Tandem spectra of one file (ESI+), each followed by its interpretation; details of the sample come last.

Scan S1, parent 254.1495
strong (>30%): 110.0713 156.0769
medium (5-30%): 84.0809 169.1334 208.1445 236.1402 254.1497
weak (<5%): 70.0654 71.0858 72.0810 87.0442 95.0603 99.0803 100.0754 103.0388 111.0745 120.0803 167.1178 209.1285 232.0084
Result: [M+H]+ of C12H19N3O3; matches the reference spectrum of CCCCCC(=O)NC(Cc1c[nH]cn1)C(=O)O. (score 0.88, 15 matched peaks). RT = 1.1 min.
Annotated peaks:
70.0654: C4H8N+
71.0858: C5H11+
84.0809: C5H10N+
95.0603: C5H7N2+
99.0803: C6H11O+
100.0754: C5H10NO+
110.0713: C5H8N3+ histidine immonium
156.0769: C6H10N3O2+ loss of C6H10O
167.1178: C9H15N2O+ loss of C3H5NO2
169.1334: C9H17N2O+ loss of C3H3NO2
208.1445: C11H18N3O+ loss of CH2O2
209.1285: C11H17N2O2+ loss of CH3NO
236.1402: C12H18N3O2+ loss of H2O
254.1497: C12H20N3O3+ (precursor)

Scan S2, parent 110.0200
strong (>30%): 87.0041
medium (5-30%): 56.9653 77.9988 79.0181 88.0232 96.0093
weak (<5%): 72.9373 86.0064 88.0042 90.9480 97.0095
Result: Unknown. RT = 1.2 min

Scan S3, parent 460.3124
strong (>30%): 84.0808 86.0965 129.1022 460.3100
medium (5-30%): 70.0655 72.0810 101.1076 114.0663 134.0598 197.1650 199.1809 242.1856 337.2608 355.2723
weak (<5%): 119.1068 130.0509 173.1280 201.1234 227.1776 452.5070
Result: C21H42N5O6+; most likely C21H41N5O6 as [M+H]+. No structure assigned. Likely class: Polypeptides. (p = 0.96). RT = 1.1 min.
Annotated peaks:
70.0655: C4H8N+
72.0810: C4H10N+
84.0808: C5H10N+
86.0965: C5H12N+
101.1076: C5H13N2+
114.0663: C4H8N3O+
129.1022: C6H13N2O+
134.0598: C8H8NO+
197.1650: C11H21N2O+
199.1809: C11H23N2O+
242.1856: C12H24N3O2+
337.2608: C18H33N4O2+
460.3100: C21H42N5O6+ (precursor)

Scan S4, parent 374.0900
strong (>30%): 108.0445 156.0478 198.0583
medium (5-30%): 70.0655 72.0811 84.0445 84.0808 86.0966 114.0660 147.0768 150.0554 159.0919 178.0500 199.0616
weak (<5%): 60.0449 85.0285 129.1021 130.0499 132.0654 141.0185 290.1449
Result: C15H20NO8S+; most likely C15H19NO8S as [M+H]+. No structure assigned. Likely class: Organooxygen compounds. (p = 0.94). RT = 1.1 min.
Annotated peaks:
60.0449: C2H6NO+
70.0655: C4H8N+
72.0811: C4H10N+
84.0445: C4H6NO+
84.0808: C5H10N+
86.0966: C5H12N+
108.0445: C6H6NO+
141.0185: C6H5O4+
150.0554: C8H8NO2+
156.0478: C7H10NOS+
178.0500: C9H8NO3+
198.0583: C9H12NO2S+
Candidates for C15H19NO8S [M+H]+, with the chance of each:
CSc1cc(NC(C)=O)ccc1OC1OC(C(=O)O)C(O)C(O)C1O (45%)
CSc1cc(OC2OC(C(=O)O)C(O)C(O)C2O)ccc1NC(C)=O (in silico) (3%)
something else (52%)

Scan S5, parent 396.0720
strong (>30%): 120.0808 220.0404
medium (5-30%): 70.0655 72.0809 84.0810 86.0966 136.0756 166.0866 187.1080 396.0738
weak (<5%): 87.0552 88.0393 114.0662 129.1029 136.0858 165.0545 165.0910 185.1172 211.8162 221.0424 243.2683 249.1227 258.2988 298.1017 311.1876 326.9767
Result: C15H19NNaO8S+; most likely C15H19NO8S as [M+Na]+. No structure assigned. Likely class: Organooxygen compounds. This ion alone may not settle the call. (p = 0.92). RT = 1.0 min.
Annotated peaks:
70.0655: C4H8N+
72.0809: C4H10N+
84.0810: C5H10N+
86.0966: C5H12N+
88.0393: C3H6NO2+
120.0808: C8H10N+
136.0756: C8H10NO+
166.0866: C9H12NO2+
220.0404: C9H11NNaO2S+
396.0738: C15H19NNaO8S+ (precursor)

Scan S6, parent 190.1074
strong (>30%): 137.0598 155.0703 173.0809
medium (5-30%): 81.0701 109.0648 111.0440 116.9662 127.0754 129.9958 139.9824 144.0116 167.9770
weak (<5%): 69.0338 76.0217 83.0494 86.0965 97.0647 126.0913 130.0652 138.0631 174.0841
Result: Ion formula C8H16NO4+; adduct and structure open. (p = 1.00). RT = 1.1 min.
Annotated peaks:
69.0338: C4H5O+
81.0701: C6H9+
109.0648: C7H9O+ loss of CH7NO3
111.0440: C6H7O2+ loss of C2H9NO2
127.0754: C7H11O2+ loss of CH5NO2
137.0598: C8H9O2+ loss of 2 H2O + NH3
155.0703: C8H11O3+ loss of H2O + NH3
173.0809: C8H13O4+ loss of NH3

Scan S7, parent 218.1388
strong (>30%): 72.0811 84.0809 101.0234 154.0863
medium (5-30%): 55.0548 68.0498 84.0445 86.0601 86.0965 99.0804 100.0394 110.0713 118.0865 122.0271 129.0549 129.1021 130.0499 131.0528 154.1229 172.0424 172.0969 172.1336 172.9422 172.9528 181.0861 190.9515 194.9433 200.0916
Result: Ion formula C10H20NO4+; adduct and structure open. (p = 1.00). RT = 0.9 min.
Annotated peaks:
55.0548: C4H7+
68.0498: C4H6N+
72.0811: C4H10N+
84.0445: C4H6NO+
84.0809: C5H10N+
86.0601: C4H8NO+
86.0965: C5H12N+
99.0804: C6H11O+
100.0394: C4H6NO2+
101.0234: C4H5O3+
118.0865: C5H12NO2+
129.0549: C6H9O3+ loss of C4H11NO
130.0499: C5H8NO3+ loss of C5H12O
154.0863: C8H12NO2+ loss of C2H8O2
154.1229: C9H16NO+ loss of CH2O2 + H2O
172.0969: C8H14NO3+ loss of C2H6O
172.1336: C9H18NO2+ loss of CH2O2

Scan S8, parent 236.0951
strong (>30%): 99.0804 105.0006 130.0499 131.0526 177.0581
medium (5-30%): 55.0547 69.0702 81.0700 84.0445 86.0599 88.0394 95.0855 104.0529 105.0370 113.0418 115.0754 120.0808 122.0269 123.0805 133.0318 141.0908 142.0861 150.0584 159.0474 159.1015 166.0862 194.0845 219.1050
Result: C9H18NO4S+; most likely C9H17NO4S as [M+H]+. No structure assigned. Likely class: Carboxylic acids and derivatives. (p = 0.96). RT = 1.0 min.
Annotated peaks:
55.0547: C4H7+
69.0702: C5H9+
81.0700: C6H9+
84.0445: C4H6NO+
86.0599: C4H8NO+
88.0394: C3H6NO2+
95.0855: C7H11+
99.0804: C6H11O+
104.0529: C4H10NS+
105.0006: C3H5O2S+
105.0370: C4H9OS+
113.0418: C6H9S+
115.0754: C6H11O2+
120.0808: C8H10N+
122.0269: C3H8NO2S+
123.0805: C8H11O+
130.0499: C5H8NO3+
131.0526: C6H11OS+
133.0318: C5H9O2S+
141.0908: C8H13O2+ loss of CH5NO2S
142.0861: C7H12NO2+ loss of C2H6O2S
150.0584: C5H12NO2S+ loss of C4H6O2
159.0474: C7H11O2S+ loss of C2H7NO2
159.1015: C8H15O3+ loss of CH3NOS
166.0862: C9H12NO2+ loss of H6O2S
177.0581: C7H13O3S+ loss of C2H5NO
194.0845: C7H16NO3S+ loss of C2H2O
Candidates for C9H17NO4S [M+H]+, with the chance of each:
2-acetamido-3-(4-hydroxybutan-2-ylsulfanyl)propanoic acid, CC(=O)NC(CSC(C)CCO)C(=O)O (17%)
N-acetyl-S-(3-hydroxypropyl-1-methyl)-cysteine, CC(=O)NC(CSCCCCO)C(=O)O (7%)
2-acetamido-3-(3-hydroxybutan-2-ylsulfanyl)propanoic acid, CC(=O)NC(CSC(C)C(C)O)C(=O)O (5%)
2-acetamido-3-(3-hydroxybutylsulfanyl)propanoic acid, CC(=O)NC(CSCCC(C)O)C(=O)O (4%)
something else (67%)

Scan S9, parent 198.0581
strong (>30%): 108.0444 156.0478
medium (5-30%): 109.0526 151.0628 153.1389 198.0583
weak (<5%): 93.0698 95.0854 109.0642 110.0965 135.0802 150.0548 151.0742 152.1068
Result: Ion formula C9H12NO2S+; adduct and structure open. (p = 1.00). RT = 1.0 min.
Annotated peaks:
93.0698: C7H9+
108.0444: C6H6NO+ loss of C3H6OS
109.0526: C6H7NO+•
110.0965: C7H12N+ loss of C2O2S
150.0548: C8H8NO2+ loss of CH4S
156.0478: C7H10NOS+ loss of C2H2O
198.0583: C9H12NO2S+ (precursor)

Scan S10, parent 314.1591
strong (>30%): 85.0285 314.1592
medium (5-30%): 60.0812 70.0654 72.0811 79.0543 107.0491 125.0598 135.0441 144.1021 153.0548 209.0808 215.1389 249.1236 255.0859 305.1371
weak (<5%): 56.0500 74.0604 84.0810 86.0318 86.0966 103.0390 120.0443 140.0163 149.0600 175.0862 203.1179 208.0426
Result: Ion formula C15H24NO6+; adduct and structure open. Likely class: Fatty Acyls. (p = 1.00). RT = 1.0 min.
Annotated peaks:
56.0500: C3H6N+
60.0812: C3H10N+
70.0654: C4H8N+
72.0811: C4H10N+
74.0604: C3H8NO+
79.0543: C6H7+
85.0285: C4H5O2+
107.0491: C7H7O+
125.0598: C7H9O2+
135.0441: C8H7O2+
144.1021: C7H14NO2+
153.0548: C8H9O3+
209.0808: C11H13O4+
255.0859: C12H15O6+ loss of C3H9N
314.1592: C15H24NO6+ (precursor)

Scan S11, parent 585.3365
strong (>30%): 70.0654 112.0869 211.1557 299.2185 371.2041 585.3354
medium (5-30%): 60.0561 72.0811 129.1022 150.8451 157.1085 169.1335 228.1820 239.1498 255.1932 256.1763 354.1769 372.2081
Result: C25H45N8O8+; most likely C25H44N8O8 as [M+H]+. No structure assigned. Likely class: Polypeptides. (p = 0.92). RT = 1.1 min.
Annotated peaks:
70.0654: C4H8N+
72.0811: C4H10N+
112.0869: C5H10N3+
129.1022: C6H13N2O+
157.1085: C6H13N4O+
169.1335: C9H17N2O+
211.1557: C10H19N4O+
228.1820: C10H22N5O+
255.1932: C11H23N6O+
256.1763: C11H22N5O2+
299.2185: C13H27N6O2+
354.1769: C15H24N5O5+
371.2041: C15H27N6O5+
585.3354: C25H45N8O8+ (precursor)
Candidates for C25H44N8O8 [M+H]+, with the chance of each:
CC(C)C(NC(=O)C1CCCN1C(=O)C(CC(=O)O)NC(=O)C(NC(=O)C(N)CCCNC(=N)N)C(C)C)C(=O)O (in silico) (16%)
something else (84%)

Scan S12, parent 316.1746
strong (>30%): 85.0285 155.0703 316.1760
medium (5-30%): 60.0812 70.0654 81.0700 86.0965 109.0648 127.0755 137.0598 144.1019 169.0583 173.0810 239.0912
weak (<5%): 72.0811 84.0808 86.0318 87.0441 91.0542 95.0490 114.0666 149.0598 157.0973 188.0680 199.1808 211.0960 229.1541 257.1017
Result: Level 3: CAR 8:2;O2 | C15H25NO6 | [M+H]+. RT = 1.2 min.
Annotated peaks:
60.0812: C3H10N+
70.0654: C4H8N+
81.0700: C6H9+
84.0808: C5H10N+
85.0285: C4H5O2+
86.0965: C5H12N+
91.0542: C7H7+
95.0490: C6H7O+
109.0648: C7H9O+
127.0755: C7H11O2+
137.0598: C8H9O2+
144.1019: C7H14NO2+
155.0703: C8H11O3+
173.0810: C8H13O4+
239.0912: C12H15O5+ loss of C3H11NO
257.1017: C12H17O6+ loss of C3H9N
316.1760: C15H26NO6+ (precursor)

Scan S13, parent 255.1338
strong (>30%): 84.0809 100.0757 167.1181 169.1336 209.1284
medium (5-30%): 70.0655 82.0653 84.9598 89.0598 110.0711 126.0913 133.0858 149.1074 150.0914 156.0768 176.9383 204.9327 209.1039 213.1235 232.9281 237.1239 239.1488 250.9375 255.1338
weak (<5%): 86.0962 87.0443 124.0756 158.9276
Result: C12H19N2O4+; most likely C12H18N2O4 as [M+H]+. No structure assigned. (p = 0.76). RT = 1.1 min.
Annotated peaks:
70.0655: C4H8N+
82.0653: C5H8N+
84.0809: C5H10N+
87.0443: C4H7O2+
89.0598: C4H9O2+
100.0757: C5H10NO+
124.0756: C7H10NO+
126.0913: C7H12NO+
133.0858: C6H13O3+
149.1074: C9H13N2+
150.0914: C9H12NO+
167.1181: C9H15N2O+ loss of C3H4O3
169.1336: C9H17N2O+ loss of C3H2O3
209.1284: C11H17N2O2+ loss of CH2O2
213.1235: C10H17N2O3+ loss of C2H2O
237.1239: C12H17N2O3+ loss of H2O
255.1338: C12H19N2O4+ (precursor)
Candidates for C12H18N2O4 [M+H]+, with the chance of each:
CC#CC(=O)NCCCCC(NC(C)=O)C(=O)O (in silico) (10%)
2-acetamido-6-(5-oxo-2H-pyrrol-1-yl)hexanoic acid, CC(=O)NC(CCCCN1CC=CC1=O)C(=O)O (7%)
something else (83%)

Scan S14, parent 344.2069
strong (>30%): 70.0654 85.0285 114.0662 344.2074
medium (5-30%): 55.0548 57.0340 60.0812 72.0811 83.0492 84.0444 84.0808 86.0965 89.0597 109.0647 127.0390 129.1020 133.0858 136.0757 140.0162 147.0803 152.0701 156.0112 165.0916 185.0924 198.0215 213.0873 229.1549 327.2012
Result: CAR 10:2;O2, C17H29NO6, [M+H]+; acylcarnitine by its class-specific fragments. RT = 1.0 min.
Annotated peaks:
55.0548: C4H7+
57.0340: C3H5O+
60.0812: C3H10N+
70.0654: C4H8N+
72.0811: C4H10N+
83.0492: C5H7O+
84.0444: C4H6NO+
84.0808: C5H10N+
85.0285: C4H5O2+
86.0965: C5H12N+
89.0597: C4H9O2+
109.0647: C7H9O+
127.0390: C6H7O3+
133.0858: C6H13O3+
136.0757: C8H10NO+
147.0803: C10H11O+
152.0701: C8H10NO2+
165.0916: C10H13O2+
344.2074: C17H30NO6+ (precursor)

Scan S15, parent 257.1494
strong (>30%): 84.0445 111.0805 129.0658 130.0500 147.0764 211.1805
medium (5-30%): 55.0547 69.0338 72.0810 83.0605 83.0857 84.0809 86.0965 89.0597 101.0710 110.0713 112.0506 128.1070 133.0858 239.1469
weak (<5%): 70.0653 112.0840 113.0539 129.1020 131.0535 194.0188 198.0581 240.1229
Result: Ion formula C12H21N2O4+; adduct and structure open. Likely class: Carboxylic acids and derivatives. (p = 1.00). RT = 1.2 min.
Annotated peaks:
55.0547: C4H7+
69.0338: C4H5O+
70.0653: C4H8N+
72.0810: C4H10N+
83.0605: C4H7N2+
83.0857: C6H11+
84.0445: C4H6NO+
84.0809: C5H10N+
86.0965: C5H12N+
89.0597: C4H9O2+
101.0710: C4H9N2O+
111.0805: C7H11O+
128.1070: C7H14NO+
129.0658: C5H9N2O2+
130.0500: C5H8NO3+
133.0858: C6H13O3+
147.0764: C5H11N2O3+

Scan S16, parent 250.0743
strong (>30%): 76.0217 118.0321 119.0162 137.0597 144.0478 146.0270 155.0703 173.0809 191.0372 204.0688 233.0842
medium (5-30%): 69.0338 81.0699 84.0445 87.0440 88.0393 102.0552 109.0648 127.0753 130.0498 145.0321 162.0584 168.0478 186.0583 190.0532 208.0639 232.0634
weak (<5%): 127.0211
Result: C9H16NO5S+; most likely C9H15NO5S as [M+H]+. No structure assigned. Likely class: Carboxylic acids and derivatives. (p = 0.96). RT = 1.0 min.
Annotated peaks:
69.0338: C4H5O+
76.0217: C2H6NS+
81.0699: C6H9+
84.0445: C4H6NO+
87.0440: C4H7O2+
88.0393: C3H6NO2+
102.0552: C4H8NO2+
109.0648: C7H9O+
118.0321: C4H8NOS+
119.0162: C4H7O2S+
127.0211: C6H7OS+
127.0753: C7H11O2+
130.0498: C5H8NO3+
137.0597: C8H9O2+
144.0478: C6H10NOS+
145.0321: C6H9O2S+
146.0270: C5H8NO2S+
155.0703: C8H11O3+ loss of CH5NO2S
162.0584: C6H12NO2S+ loss of C3H4O3
168.0478: C8H10NOS+ loss of CH6O4
173.0809: C8H13O4+ loss of CH3NOS
186.0583: C8H12NO2S+ loss of CH2O2 + H2O
190.0532: C7H12NO3S+ loss of C2H4O2
191.0372: C7H11O4S+ loss of C2H5NO
204.0688: C8H14NO3S+ loss of CH2O2
208.0639: C7H14NO4S+ loss of C2H2O
232.0634: C9H14NO4S+ loss of H2O
Candidates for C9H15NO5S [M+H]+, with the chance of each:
CC(=O)NC(CSCC(C)C(=O)O)C(=O)O (15%)
3-[(2R)-2-acetamido-2-carboxyethyl]sulfanylbutanoic acid, CC(=O)NC(CSC(C)CC(=O)O)C(=O)O (10%)
something else (75%)

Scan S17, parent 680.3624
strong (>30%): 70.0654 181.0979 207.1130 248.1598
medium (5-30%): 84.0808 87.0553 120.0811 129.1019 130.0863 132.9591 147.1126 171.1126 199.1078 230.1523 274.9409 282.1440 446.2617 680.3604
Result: C31H50N7O10+; most likely C31H49N7O10 as [M+H]+. No structure assigned. Likely class: Polypeptides. (p = 0.96). RT = 1.1 min.
Annotated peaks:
70.0654: C4H8N+
84.0808: C5H10N+
87.0553: C3H7N2O+
120.0811: C8H10N+
129.1019: C6H13N2O+
130.0863: C6H12NO2+
147.1126: C6H15N2O2+
171.1126: C8H15N2O2+
181.0979: C9H13N2O2+
199.1078: C9H15N2O3+
207.1130: C11H15N2O2+
248.1598: C10H22N3O4+
282.1440: C13H20N3O4+
446.2617: C19H36N5O7+
680.3604: C31H50N7O10+ (precursor)
Candidates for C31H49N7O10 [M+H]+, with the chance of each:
CC(O)C(NC(=O)C(NC(=O)C1CCCN1C(=O)C(Cc1ccccc1)NC(=O)C(N)CO)C(C)O)C(=O)NC(CCCCN)C(=O)O (in silico) (19%)
something else (81%)

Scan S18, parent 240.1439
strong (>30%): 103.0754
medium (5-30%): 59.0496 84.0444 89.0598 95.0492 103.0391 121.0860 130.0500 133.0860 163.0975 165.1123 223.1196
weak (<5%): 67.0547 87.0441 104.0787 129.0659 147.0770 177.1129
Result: Ion formula C9H22NO6+; adduct and structure open. (p = 0.99). RT = 1.1 min.
Annotated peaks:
59.0496: C3H7O+
89.0598: C4H9O2+
95.0492: C6H7O+
103.0391: C4H7O3+
103.0754: C5H11O2+
121.0860: C5H13O3+
133.0860: C6H13O3+
165.1123: C7H17O4+ loss of C2H5NO2

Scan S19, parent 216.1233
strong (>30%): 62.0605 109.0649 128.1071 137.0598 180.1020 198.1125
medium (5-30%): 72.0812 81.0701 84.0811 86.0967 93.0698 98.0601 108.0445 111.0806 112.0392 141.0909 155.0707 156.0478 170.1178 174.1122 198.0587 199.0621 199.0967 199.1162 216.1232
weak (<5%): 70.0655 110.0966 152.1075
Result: Ion formula C10H18NO4+; adduct and structure open. (p = 1.00). RT = 1.1 min.
Annotated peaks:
62.0605: C2H8NO+
70.0655: C4H8N+
72.0812: C4H10N+
81.0701: C6H9+
84.0811: C5H10N+
86.0967: C5H12N+
93.0698: C7H9+
98.0601: C5H8NO+
108.0445: C6H6NO+
109.0649: C7H9O+
110.0966: C7H12N+
111.0806: C7H11O+
112.0392: C5H6NO2+
128.1071: C7H14NO+ loss of C3H4O3
137.0598: C8H9O2+ loss of C2H9NO2
141.0909: C8H13O2+ loss of C2H5NO2
152.1075: C9H14NO+ loss of CH2O2 + H2O
155.0707: C8H11O3+ loss of C2H7NO
170.1178: C9H16NO2+ loss of CH2O2
174.1122: C8H16NO3+ loss of C2H2O
180.1020: C10H14NO2+ loss of 2 H2O
198.1125: C10H16NO3+ loss of H2O
199.0967: C10H15O4+ loss of NH3
216.1232: C10H18NO4+ (precursor)

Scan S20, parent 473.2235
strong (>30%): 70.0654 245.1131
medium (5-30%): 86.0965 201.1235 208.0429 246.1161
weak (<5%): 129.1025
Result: Ion formula C20H33N4O9+; adduct and structure open. Likely class: Polypeptides. (p = 0.99). RT = 1.2 min.
Annotated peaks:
70.0654: C4H8N+
86.0965: C5H12N+
201.1235: C9H17N2O3+
245.1131: C10H17N2O5+

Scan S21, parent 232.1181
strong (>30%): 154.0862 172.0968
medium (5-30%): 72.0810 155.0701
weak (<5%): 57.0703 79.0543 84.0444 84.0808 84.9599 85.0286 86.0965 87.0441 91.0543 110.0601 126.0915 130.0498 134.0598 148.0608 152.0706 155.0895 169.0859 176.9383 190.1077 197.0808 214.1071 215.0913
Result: Ion formula C10H18NO5+; adduct and structure open. (p = 0.99). RT = 1.2 min.
Annotated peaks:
72.0810: C4H10N+
86.0965: C5H12N+
154.0862: C8H12NO2+ loss of C2H6O3
155.0701: C8H11O3+ loss of C2H7NO2
172.0968: C8H14NO3+ loss of C2H4O2
215.0913: C10H15O5+ loss of NH3

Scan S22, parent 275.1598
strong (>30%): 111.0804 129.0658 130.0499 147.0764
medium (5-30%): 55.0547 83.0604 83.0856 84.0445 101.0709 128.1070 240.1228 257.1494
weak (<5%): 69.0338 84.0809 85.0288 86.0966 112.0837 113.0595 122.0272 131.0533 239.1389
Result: C12H23N2O5+; most likely C12H22N2O5 as [M+H]+. No structure assigned. Likely class: Carboxylic acids and derivatives. (p = 0.99). RT = 1.2 min.
Annotated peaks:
55.0547: C4H7+
83.0604: C4H7N2+
83.0856: C6H11+
84.0445: C4H6NO+
101.0709: C4H9N2O+
111.0804: C7H11O+
128.1070: C7H14NO+
129.0658: C5H9N2O2+
130.0499: C5H8NO3+
147.0764: C5H11N2O3+
239.1389: C12H19N2O3+ loss of 2 H2O
240.1228: C12H18NO4+ loss of H2O + NH3
257.1494: C12H21N2O4+ loss of H2O
Candidates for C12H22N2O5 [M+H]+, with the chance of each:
N(2)-(3-hydroxy-3-methylhexanoyl)-glutamine, CCCC(C)(O)CC(=O)NC(CCC(N)=O)C(=O)O (30%)
5-amino-2-(3-hydroxyheptanoylamino)-5-oxopentanoic acid, CCCCC(O)CC(=O)NC(CCC(N)=O)C(=O)O (in silico) (3%)
something else (67%)

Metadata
Organism or sample type: Homo sapiens
Instrument: Q Exactive
Preparation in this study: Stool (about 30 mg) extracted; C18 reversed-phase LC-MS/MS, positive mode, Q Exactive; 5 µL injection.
Run details: method: C18 reversed-phase, positive mode, Q Exactive; material: feces; clinical group: inflammatory bowel disease
Study: SEED - Hyperbaric
